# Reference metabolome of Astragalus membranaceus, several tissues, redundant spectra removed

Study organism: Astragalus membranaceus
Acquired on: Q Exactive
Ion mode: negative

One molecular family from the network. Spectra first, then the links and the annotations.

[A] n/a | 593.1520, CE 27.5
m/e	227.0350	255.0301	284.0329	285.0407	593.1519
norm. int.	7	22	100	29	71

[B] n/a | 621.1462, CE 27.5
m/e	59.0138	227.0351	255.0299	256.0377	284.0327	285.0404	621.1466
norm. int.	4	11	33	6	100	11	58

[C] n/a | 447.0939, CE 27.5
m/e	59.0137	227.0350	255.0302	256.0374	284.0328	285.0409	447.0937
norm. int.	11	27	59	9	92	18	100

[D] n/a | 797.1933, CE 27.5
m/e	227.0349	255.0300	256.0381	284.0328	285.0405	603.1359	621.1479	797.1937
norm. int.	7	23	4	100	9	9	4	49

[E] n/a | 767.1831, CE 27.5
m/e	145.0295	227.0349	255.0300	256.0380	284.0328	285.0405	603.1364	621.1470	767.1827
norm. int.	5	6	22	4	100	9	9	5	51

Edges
B vs A: delta m/z 27.9942, +CO
A vs C: delta m/z 146.0581, +C6H10O4
D vs A: delta m/z 204.0413, +C11H8O4
E vs A: delta m/z 174.0311, +C10H6O3

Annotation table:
A: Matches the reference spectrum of kaempferol-3-O-rutinoside. Formula C27H30O15, ion [M-H]-, structure CC1OC(OCC2OC(Oc3c(-c4ccc(O)cc4)oc4cc(O)cc(O)c4c3=O)C(O)C(O)C2O)C(O)C(O)C1O. The isomer Kaempferol-7-O-neohesperidoside (CC1OC(OC2C(Oc3cc(O)c4c(=O)c(O)c(-c5ccc(O)cc5)oc4c3)OC(CO)C(O)C2O)C(O)C(O)C1O) fits about as well. Belongs to Phenylpropanoids and polyketides > Flavonoids.
B: C28H29O16-; most likely C28H30O16 as [M-H]-. No structure assigned. Class: Flavonoids. (p = 0.99)
C: Putatively Kaempferol-3-O-glucoside (C21H20O11, [M-H]-): O=c1c(OC2OC(CO)C(O)C(O)C2O)c(-c2ccc(O)cc2)oc2cc(O)cc(O)c12 No standard was run, so an isomer is possible.
D: C38H37O19-; most likely C38H38O19 as [M-H]-. No structure assigned. Class: Flavonoids.
E: Peaks explained: 621.1470 C28H29O16-, 603.1364 C28H27O15-, 285.0405 C15H9O6-, 227.0349 C13H7O4-, 145.0295 C9H5O2-. C37H35O18-; most likely C37H36O18 as [M-H]-. No structure assigned. Class: Flavonoids. (p = 0.95)
